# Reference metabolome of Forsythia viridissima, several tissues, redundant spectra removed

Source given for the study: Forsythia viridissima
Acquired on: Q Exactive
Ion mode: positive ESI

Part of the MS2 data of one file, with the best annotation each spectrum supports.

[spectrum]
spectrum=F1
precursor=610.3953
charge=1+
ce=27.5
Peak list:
[55.0186,25] [C3H3O+] [55.0552,71] [C4H7+] [57.0342,26] [C3H5O+] [67.0551,78] [C5H7+] [69.0707,60] [C5H9+] [79.0550,96] [C6H7+] [81.0342,57] [C5H5O+] [81.0706,87] [C6H9+]
[83.0862,35] [C6H11+] [91.0545,64] [C7H7+] [93.0703,81] [C7H9+] [95.0497,28] [C6H7O+] [95.0862,47] [C7H11+] [97.1018,29] [C7H13+] [105.0705,69] [C8H9+] [107.0860,69] [C8H11+]
[109.1016,30] [C8H13+] [119.0860,54] [C9H11+] [121.1014,29] [C9H13+] [125.0963,36] [C8H13O+] [131.0856,36] [C10H11+] [163.1119,38] [C11H15O+] [176.1073,91] [C11H14NO+] [194.1179,100] [C11H16NO2+]
[211.1329,36] [C12H19O3+] [227.1277,75] [C12H19O4+] [274.0834,63] [C15H14O5+•] [275.2011,42] [C18H27O2+] [283.1537,69] [C15H23O5+] [285.1700,45] [C15H25O5+] [291.1960,83] [C18H27O3+] [303.0497,53] [C15H11O7+]
[349.2369,48] [365.2325,30] [C21H33O5+] [557.3465,56] [575.3566,30]
Call: Composition C33H56NO9+; not identified further.

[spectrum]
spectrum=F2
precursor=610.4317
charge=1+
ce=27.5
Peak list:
[55.0551,35] [C4H7+] [57.0344,19] [C3H5O+] [67.0551,99] [C5H7+] [69.0708,37] [C5H9+] [79.0551,87] [C6H7+] [81.0343,37] [C5H5O+] [81.0707,96] [C6H9+] [83.0499,21] [C5H7O+]
[91.0549,64] [C7H7+] [93.0705,91] [C7H9+] [95.0862,73] [C7H11+] [97.0654,22] [C6H9O+] [105.0705,49] [C8H9+] [107.0495,18] [C7H7O+] [107.0861,48] [C8H11+] [109.0652,19] [C7H9O+]
[109.1018,33] [C8H13+] [111.0448,32] [C6H7O2+] [117.0706,22] [C9H9+] [119.0860,44] [C9H11+] [121.1017,34] [C9H13+] [131.0856,41] [C10H11+] [133.1013,29] [C10H13+] [135.1170,25] [C10H15+]
[145.1014,46] [C11H13+] [147.1171,15] [C11H15+] [163.1119,36] [C11H15O+] [209.1172,19] [C12H17O3+] [223.1335,37] [C13H19O3+] [227.1284,15] [C12H19O4+] [241.1438,55] [C13H21O4+] [283.1541,23] [C15H23O5+]
[315.1812,59] [C16H27O6+] [335.2587,100] [C21H35O3+] [543.3694,60] [C33H51O6+ (loss of CH9NO2)] [575.3951,54] [C34H55O7+ (loss of H2O + NH3)]
Call: Likely formula C34H56O8 ([M+NH4]+, ion C34H60NO8+).

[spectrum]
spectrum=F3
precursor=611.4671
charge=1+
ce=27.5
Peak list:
[55.0551,14] [C4H7+] [67.0551,25] [C5H7+] [69.0707,11] [C5H9+] [79.0550,17] [C6H7+] [81.0706,25] [C6H9+] [83.0863,7] [C6H11+] [91.0548,15] [C7H7+] [93.0705,18] [C7H9+]
[95.0861,21] [C7H11+] [105.0704,18] [C8H9+] [107.0860,11] [C8H11+] [109.1017,9] [C8H13+] [117.0703,10] [C9H9+] [119.0859,15] [C9H11+] [121.1015,8] [C9H13+] [129.0701,10] [C10H9+]
[131.0857,18] [C10H11+] [133.1013,9] [C10H13+] [135.1170,5] [C10H15+] [143.0857,11] [C11H11+] [145.1013,16] [C11H13+] [147.1171,6] [C11H15+] [155.0857,7] [C12H11+] [157.1014,13] [C12H13+]
[159.1171,10] [C12H15+] [169.1013,8] [C13H13+] [171.1170,10] [C13H15+] [173.1329,7] [C13H17+] [183.1170,7] [C14H15+] [185.1326,7] [C14H17+] [197.1326,6] [C15H17+] [199.1482,5] [C15H19+]
[519.4202,7] [C36H55O2+ (loss of C3H8O3)] [537.4330,5] [C36H57O3+ (loss of C3H6O2)] [593.4573,10] [C39H61O4+ (loss of H2O)] [611.4675,100] [precursor]
Call: Composition C39H63O5+; not identified further.

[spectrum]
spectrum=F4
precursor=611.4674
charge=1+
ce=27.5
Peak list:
[55.0551,17] [C4H7+] [67.0551,44] [C5H7+] [69.0707,15] [C5H9+] [79.0550,33] [C6H7+] [81.0706,48] [C6H9+] [83.0862,6] [C6H11+] [91.0548,29] [C7H7+] [93.0705,36] [C7H9+]
[95.0861,34] [C7H11+] [105.0703,30] [C8H9+] [107.0859,23] [C8H11+] [109.1016,14] [C8H13+] [117.0702,11] [C9H9+] [119.0858,28] [C9H11+] [121.1015,19] [C9H13+] [129.0701,9] [C10H9+]
[131.0857,23] [C10H11+] [133.1014,21] [C10H13+] [135.1171,12] [C10H15+] [143.0856,14] [C11H11+] [145.1013,19] [C11H13+] [147.1169,17] [C11H15+] [149.1328,7] [C11H17+] [157.1011,12] [C12H13+]
[159.1171,18] [C12H15+] [161.1326,13] [C12H17+] [171.1171,11] [C13H15+] [173.1328,11] [C13H17+] [185.1328,8] [C14H17+] [199.1484,6] [C15H19+] [241.1960,10] [C18H25+] [259.2059,19] [C18H27O+]
[333.2424,12] [C21H33O3+] [335.2585,21] [C21H35O3+] [593.4564,10] [C39H61O4+ (loss of H2O)] [611.4672,100] [precursor]
Call: Composition C39H63O5+; not identified further.

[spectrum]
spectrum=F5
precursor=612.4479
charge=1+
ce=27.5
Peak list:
[55.0551,34] [C4H7+] [57.0345,17] [C3H5O+] [67.0551,98] [C5H7+] [69.0707,35] [C5H9+] [79.0550,63] [C6H7+] [81.0342,27] [C5H5O+] [81.0706,91] [C6H9+] [83.0499,16] [C5H7O+]
[83.0862,21] [C6H11+] [91.0549,49] [C7H7+] [93.0705,62] [C7H9+] [95.0861,67] [C7H11+] [97.0652,16] [C6H9O+] [105.0703,39] [C8H9+] [107.0496,16] [C7H7O+] [107.0859,35] [C8H11+]
[109.0653,16] [C7H9O+] [109.1016,27] [C8H13+] [111.0444,38] [C6H7O2+] [117.0701,18] [C9H9+] [119.0858,37] [C9H11+] [121.1015,25] [C9H13+] [131.0858,23] [C10H11+] [133.1014,19] [C10H13+]
[135.1170,25] [C10H15+] [137.0597,19] [C8H9O2+] [145.1013,34] [C11H13+] [163.1119,32] [C11H15O+] [209.1169,15] [C12H17O3+] [223.1324,29] [241.1435,53] [C13H21O4+] [283.1544,20] [C15H23O5+]
[315.1803,54] [C16H27O6+] [337.2737,100] [C21H37O3+] [545.3840,62] [C33H53O6+ (loss of CH9NO2)] [577.4100,62] [C34H57O7+ (loss of H2O + NH3)]
Call: Likely formula C34H58O8 ([M+NH4]+, ion C34H62NO8+).

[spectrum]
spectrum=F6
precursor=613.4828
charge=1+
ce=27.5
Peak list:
[55.0552,12] [C4H7+] [67.0551,41] [C5H7+] [69.0707,15] [C5H9+] [79.0550,20] [C6H7+] [81.0706,42] [C6H9+] [83.0862,7] [C6H11+] [91.0549,16] [C7H7+] [93.0705,26] [C7H9+]
[95.0861,35] [C7H11+] [105.0704,19] [C8H9+] [107.0860,18] [C8H11+] [109.1017,17] [C8H13+] [117.0703,7] [C9H9+] [119.0859,19] [C9H11+] [121.1015,17] [C9H13+] [123.1172,7] [C9H15+]
[131.0858,14] [C10H11+] [133.1015,16] [C10H13+] [135.1170,13] [C10H15+] [143.0857,5] [C11H11+] [145.1014,13] [C11H13+] [147.1169,10] [C11H15+] [149.1325,7] [C11H17+] [159.1170,11] [C12H15+]
[161.1329,7] [C12H17+] [171.1171,5] [C13H15+] [173.1327,8] [C13H17+] [175.1483,5] [C13H19+] [187.1485,5] [C14H19+] [259.2057,7] [C18H27O+] [261.2214,8] [C18H29O+] [333.2426,5] [C21H33O3+]
[335.2581,13] [C21H35O3+] [337.2741,8] [C21H37O3+] [595.4721,11] [C39H63O4+ (loss of H2O)] [613.4830,100] [precursor]
Call: Likely formula C39H64O5 ([M+H]+, ion C39H65O5+). Class: Glycerolipids.

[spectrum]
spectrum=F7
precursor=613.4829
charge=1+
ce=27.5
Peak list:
[55.0552,13] [C4H7+] [67.0551,38] [C5H7+] [69.0707,13] [C5H9+] [79.0550,23] [C6H7+] [81.0706,43] [C6H9+] [83.0863,8] [C6H11+] [91.0549,16] [C7H7+] [93.0705,27] [C7H9+]
[95.0861,34] [C7H11+] [105.0704,19] [C8H9+] [107.0860,21] [C8H11+] [109.1016,20] [C8H13+] [117.0701,7] [C9H9+] [119.0860,18] [C9H11+] [121.1015,17] [C9H13+] [123.1171,7] [C9H15+]
[131.0858,15] [C10H11+] [133.1014,14] [C10H13+] [135.1170,11] [C10H15+] [143.0855,5] [C11H11+] [145.1013,13] [C11H13+] [147.1171,11] [C11H15+] [149.1327,7] [C11H17+] [157.1016,5] [C12H13+]
[159.1171,12] [C12H15+] [161.1327,8] [C12H17+] [171.1170,5] [C13H15+] [173.1329,9] [C13H17+] [187.1483,5] [C14H19+] [259.2058,7] [C18H27O+] [261.2219,9] [C18H29O+] [333.2428,5] [C21H33O3+]
[335.2584,16] [C21H35O3+] [337.2740,9] [C21H37O3+] [595.4721,11] [C39H63O4+ (loss of H2O)] [613.4828,100] [precursor]
Call: Likely formula C39H64O5 ([M+H]+, ion C39H65O5+). Class: Glycerolipids.

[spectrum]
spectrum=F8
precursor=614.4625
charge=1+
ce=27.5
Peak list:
[55.0552,21] [C4H7+] [57.0344,17] [C3H5O+] [67.0551,47] [C5H7+] [69.0708,20] [C5H9+] [70.0880,7] [79.0549,22] [C6H7+] [81.0342,72] [C5H5O+] [81.0706,53] [C6H9+]
[83.0862,22] [C6H11+] [91.0549,22] [C7H7+] [93.0705,20] [C7H9+] [95.0497,20] [C6H7O+] [95.0861,40] [C7H11+] [97.0653,5] [C6H9O+] [97.1017,8] [C7H13+] [105.0703,14] [C8H9+]
[107.0859,11] [C8H11+] [109.1016,14] [C8H13+] [111.0811,8] [C7H11O+] [119.0860,15] [C9H11+] [121.1015,12] [C9H13+] [123.1171,6] [C9H15+] [129.0701,10] [C10H9+] [131.0856,7] [C10H11+]
[133.1013,9] [C10H13+] [135.1169,5] [C10H15+] [147.1171,11] [C11H15+] [157.1009,9] [C12H13+] [175.1122,5] [C12H15O+] [193.1223,19] [C12H17O2+] [263.2380,6] [C18H31O+] [267.1593,100] [C15H23O4+]
[337.2738,92] [C21H37O3+] [455.3507,7] [529.3889,74] [C33H53O5+ (loss of CH11NO3)] [547.3998,30] [C33H55O6+ (loss of CH9NO2)]
Call: Likely formula C34H60O8 ([M+NH4]+, ion C34H64NO8+).

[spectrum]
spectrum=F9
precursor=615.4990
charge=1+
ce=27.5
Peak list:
[55.0552,17] [C4H7+] [57.0343,5] [C3H5O+] [57.0708,6] [C4H9+] [67.0551,42] [C5H7+] [69.0708,21] [C5H9+] [79.0550,25] [C6H7+] [81.0706,48] [C6H9+] [83.0863,14] [C6H11+]
[91.0549,16] [C7H7+] [93.0706,27] [C7H9+] [95.0862,32] [C7H11+] [97.1018,7] [C7H13+] [105.0703,15] [C8H9+] [107.0860,19] [C8H11+] [109.1017,18] [C8H13+] [117.0704,5] [C9H9+]
[119.0861,16] [C9H11+] [121.1015,16] [C9H13+] [123.1171,7] [C9H15+] [131.0859,9] [C10H11+] [133.1015,16] [C10H13+] [135.1171,10] [C10H15+] [137.1329,5] [C10H17+] [145.1014,11] [C11H13+]
[147.1171,7] [C11H15+] [149.1326,6] [C11H17+] [159.1171,6] [C12H15+] [161.1331,8] [C12H17+] [163.1482,4] [C12H19+] [173.1331,6] [C13H17+] [175.1488,6] [C13H19+] [261.2211,10] [C18H29O+]
[335.2576,11] [337.2726,10] [597.4888,10] [C39H65O4+ (loss of H2O)] [615.4984,100] [precursor]
Call: Likely formula C39H66O5 ([M+H]+, ion C39H67O5+). Class: Glycerolipids.

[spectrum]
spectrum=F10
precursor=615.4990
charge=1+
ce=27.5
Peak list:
[55.0551,16] [C4H7+] [57.0707,5] [C4H9+] [67.0551,33] [C5H7+] [69.0707,14] [C5H9+] [79.0551,15] [C6H7+] [81.0706,36] [C6H9+] [83.0863,11] [C6H11+] [91.0548,11] [C7H7+]
[93.0705,21] [C7H9+] [95.0861,33] [C7H11+] [97.0658,4] [C6H9O+] [97.1019,4] [C7H13+] [105.0705,13] [C8H9+] [107.0859,12] [C8H11+] [109.1017,15] [C8H13+] [117.0705,4] [C9H9+]
[119.0858,16] [C9H11+] [121.1015,14] [C9H13+] [123.1173,4] [C9H15+] [131.0862,9] [C10H11+] [133.1013,11] [C10H13+] [135.1170,11] [C10H15+] [145.1015,8] [C11H13+] [147.1171,8] [C11H15+]
[149.1328,6] [C11H17+] [159.1175,6] [C12H15+] [161.1328,6] [C12H17+] [163.1483,5] [C12H19+] [171.1178,4] [C13H15+] [173.1328,7] [C13H17+] [175.1485,4] [C13H19+] [335.2590,6] [C21H35O3+]
[337.2739,7] [C21H37O3+] [523.4498,6] [597.4847,8] [615.4987,100] [precursor]
Call: Likely formula C39H66O5 ([M+H]+, ion C39H67O5+). Class: Glycerolipids.

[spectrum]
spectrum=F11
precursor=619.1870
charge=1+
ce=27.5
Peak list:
[53.9354,2] [65.0396,3] [67.0549,7] [C5H7+] [71.0134,3] [79.0549,5] [C6H7+] [81.0705,5] [C6H9+] [85.0292,4] [C4H5O2+] [91.0548,17] [C7H7+]
[93.0703,9] [C7H9+] [95.0497,5] [C6H7O+] [103.0547,4] [C8H7+] [109.0652,3] [119.0495,43] [C8H7O+] [121.0654,12] [C8H9O+] [123.0440,3] [134.8496,2]
[137.0599,17] [C8H9O2+] [147.0441,36] [C9H7O2+] [149.0596,7] [C9H9O2+] [165.0550,28] [C9H9O3+] [167.0705,6] [C9H11O3+] [175.0390,7] [C10H7O3+] [183.0655,24] [C9H11O4+] [193.0495,14] [C10H9O4+]
[211.0603,60] [C10H11O5+] [221.9460,2] [229.0710,100] [C10H13O6+] [609.1603,3]
Call: Ion formula probably C26H35O17+.

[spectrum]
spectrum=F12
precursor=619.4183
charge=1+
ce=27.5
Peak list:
[55.0551,4] [C4H7+] [56.9652,1] [57.0343,2] [C3H5O+] [57.0707,1] [C4H9+] [67.0551,6] [C5H7+] [69.0708,3] [C5H9+] [71.0864,1] [C5H11+] [79.0549,2] [C6H7+]
[81.0705,4] [C6H9+] [83.0862,2] [C6H11+] [85.0287,1] [C4H5O2+] [87.0447,3] [C4H7O2+] [91.0548,1] [C7H7+] [93.0705,2] [C7H9+] [95.0861,3] [C7H11+] [97.0652,1] [C6H9O+]
[97.1018,1] [C7H13+] [98.9846,1] [105.0702,1] [C8H9+] [107.0860,1] [C8H11+] [109.1018,2] [C8H13+] [119.0860,1] [C9H11+] [121.1019,1] [C9H13+] [133.1022,1] [C10H13+]
[211.1327,1] [C12H19O3+] [229.1440,1] [C12H21O4+] [283.1515,11] [C13H24NaO5+] [289.1805,1] [C18H25O3+] [311.2579,1] [C19H35O3+] [313.2736,1] [C19H37O3+] [337.2736,1] [C21H37O3+] [339.1785,3] [C16H28NaO6+]
[339.2885,1] [C19H40NaO3+] [340.2934,2] [601.4448,1] [619.4184,100] [precursor]
Call: Likely formula C34H60O8 ([M+Na]+, ion C34H60NaO8+).

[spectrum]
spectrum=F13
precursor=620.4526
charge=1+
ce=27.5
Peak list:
[55.0551,19] [C4H7+] [67.0550,56] [C5H7+] [69.0709,14] [C5H9+] [79.0549,61] [C6H7+] [81.0706,48] [C6H9+] [84.0450,16] [91.0548,74] [C7H7+] [93.0705,68] [C7H9+]
[95.0497,19] [C6H7O+] [95.0862,31] [C7H11+] [105.0704,53] [C8H9+] [107.0858,27] [C8H11+] [119.0859,53] [C9H11+] [121.1014,21] [C9H13+] [129.0701,22] [C10H9+] [131.0856,23] [C10H11+]
[133.1012,28] [C10H13+] [135.1171,14] [C10H15+] [143.0857,15] [C11H11+] [144.0657,23] [145.1014,19] [C11H13+] [147.0441,22] [C9H7O2+] [147.1172,57] [C11H15+] [159.1173,15] [C12H15+]
[161.1326,34] [C12H17+] [171.1174,34] [C13H15+] [175.1482,15] [C13H19+] [207.1379,25] [C13H19O2+] [231.2112,14] [C17H27+] [241.1948,37] [C18H25+] [259.2058,81] [C18H27O+] [279.1598,15] [C16H23O4+]
[281.1748,100] [C16H25O4+] [333.2423,61] [C21H33O3+] [539.3729,71] [C34H51O5+ (loss of C2H11NO2)] [557.3833,23] [C34H53O6+ (loss of C2H9NO)]
Call: Composition C36H62NO7+; not identified further.

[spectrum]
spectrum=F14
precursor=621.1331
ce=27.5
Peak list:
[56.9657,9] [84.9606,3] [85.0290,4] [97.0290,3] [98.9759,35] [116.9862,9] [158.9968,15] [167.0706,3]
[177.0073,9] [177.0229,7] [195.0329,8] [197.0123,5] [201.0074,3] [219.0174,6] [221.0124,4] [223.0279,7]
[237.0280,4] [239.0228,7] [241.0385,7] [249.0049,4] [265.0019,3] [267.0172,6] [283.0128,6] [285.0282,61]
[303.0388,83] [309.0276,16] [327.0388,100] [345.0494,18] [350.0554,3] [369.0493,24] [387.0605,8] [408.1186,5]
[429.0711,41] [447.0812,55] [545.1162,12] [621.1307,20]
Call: Unassigned.

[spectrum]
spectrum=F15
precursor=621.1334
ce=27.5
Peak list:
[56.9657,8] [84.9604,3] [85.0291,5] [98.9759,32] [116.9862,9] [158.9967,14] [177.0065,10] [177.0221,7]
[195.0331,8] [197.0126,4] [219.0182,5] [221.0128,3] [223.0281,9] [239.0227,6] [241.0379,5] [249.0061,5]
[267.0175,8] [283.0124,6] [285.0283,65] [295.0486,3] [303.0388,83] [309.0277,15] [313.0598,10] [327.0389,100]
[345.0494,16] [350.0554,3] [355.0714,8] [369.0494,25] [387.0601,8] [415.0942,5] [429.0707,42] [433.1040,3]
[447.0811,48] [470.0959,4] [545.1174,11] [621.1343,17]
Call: No confident match or formula.

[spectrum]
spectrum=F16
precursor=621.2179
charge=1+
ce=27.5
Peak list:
[69.0344,13] [C4H5O+] [81.0341,15] [C5H5O+] [85.0290,29] [C4H5O2+] [87.0085,12] [C3H3O3+] [97.0290,20] [C5H5O2+] [105.0187,7] [C3H5O4+] [107.0496,7] [C7H7O+] [109.0286,12] [C6H5O2+]
[127.0391,21] [C6H7O3+] [137.0599,100] [C8H9O2+] [143.0490,6] [C10H7O+] [145.0495,8] [C6H9O4+] [151.0755,72] [C9H11O2+] [159.0291,7] [C6H7O5+] [160.0518,7] [165.0909,7] [C10H13O2+]
[174.0679,20] [C11H10O2+•] [175.0754,49] [C11H11O2+] [187.0755,25] [C12H11O2+] [189.0911,55] [C12H13O2+] [201.0909,27] [C13H13O2+] [203.1066,8] [C13H15O2+] [205.0867,8] [C12H13O3+] [219.1018,13] [C13H15O3+]
[231.1028,8] [C14H15O3+] [254.0941,7] [269.0812,6] [C16H13O4+] [284.1044,15] [C17H16O4+•] [285.1125,18] [C17H17O4+] [291.1023,7] [C19H15O3+] [305.1164,7] [322.1205,6]
[325.1440,7] [C20H21O4+] [337.1438,31] [C21H21O4+] [339.1588,6] [C21H23O4+] [355.1539,27] [C21H23O5+]
Call: Likely formula C30H36O14 ([M+H]+, ion C30H37O14+). Class: Lignan glycosides.
Chance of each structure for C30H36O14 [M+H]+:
- COc1ccc(C2OCC3C(c4ccc(OC5OC(COC(=O)CC(=O)O)C(O)C(O)C5O)c(OC)c4)OCC23)cc1OC (in silico): 18%
- something else: 82%

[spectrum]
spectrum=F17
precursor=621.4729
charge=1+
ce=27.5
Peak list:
[55.0186,8] [C3H3O+] [55.0552,10] [C4H7+] [57.0344,24] [C3H5O+] [57.0708,24] [C4H9+] [67.0551,47] [C5H7+] [69.0707,10] [C5H9+] [71.0862,18] [C5H11+] [79.0550,27] [C6H7+]
[81.0706,29] [C6H9+] [83.0860,8] [C6H11+] [85.0655,15] [C5H9O+] [85.1018,8] [C6H13+] [91.0548,23] [C7H7+] [93.0705,23] [C7H9+] [95.0497,57] [C6H7O+] [95.0862,28] [C7H11+]
[105.0702,17] [C8H9+] [107.0496,11] [C7H7O+] [107.0859,15] [C8H11+] [109.0653,60] [C7H9O+] [109.1014,8] [C8H13+] [113.0602,32] [C6H9O2+] [117.0703,8] [C9H9+] [119.0861,11] [C9H11+]
[131.0858,13] [C10H11+] [135.0807,44] [C9H11O+] [143.0857,10] [C11H11+] [145.1014,11] [C11H13+] [161.0962,8] [C11H13O+] [217.1588,16] [C15H21O+] [273.1849,37] [C18H25O2+] [291.1956,100] [C18H27O3+]
[313.2737,47] [C19H37O3+] [365.2330,11] [C21H33O5+] [585.4512,10] [C37H61O5+ (loss of 2 H2O)] [603.4617,48] [C37H63O6+ (loss of H2O)]
Call: Composition C37H65O7+; not identified further.

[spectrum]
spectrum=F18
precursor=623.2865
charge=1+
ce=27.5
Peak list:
[67.0552,1] [C5H7+] [389.1782,1] [403.1941,2] [C29H25NO+•] [405.2059,2] [415.1927,1] [417.1697,1] [C26H25O5+] [417.2188,2] [C26H29N2O3+] [419.2252,4]
[431.1865,3] [431.2282,2] [432.1914,2] [C25H26N3O4+ (loss of C11H13NO2)] [433.2032,2] [443.1850,3] [444.1910,1] [445.2007,7] [446.2101,5]
[447.2211,4] [C31H29NO2+•] [449.2356,1] [C29H29N4O+ (loss of C7H10O5)] [457.2034,1] [458.2127,1] [C32H28NO2+ (loss of C4H11N3O4)] [459.2184,4] [461.1965,1] [C28H29O6+ (loss of C8H10N4)] [462.2047,1] [463.2098,2] [C26H29N3O5+•]
[473.2316,1] [475.2138,2] [476.2205,5] [477.2287,5] [489.2296,2] [521.2111,1] [533.2553,15] [C33H33N4O3+ (loss of C3H6O3)] [545.2576,1]
[563.2651,16] [C34H35N4O4+ (loss of C2H4O2)] [593.2758,5] [C35H37N4O5+ (loss of CH2O)] [605.2771,1] [C36H37N4O5+ (loss of H2O)] [623.2863,100] [precursor]
Call: Likely formula C36H38N4O6 ([M+H]+, ion C36H39N4O6+). Class: Tetrapyrroles and derivatives.
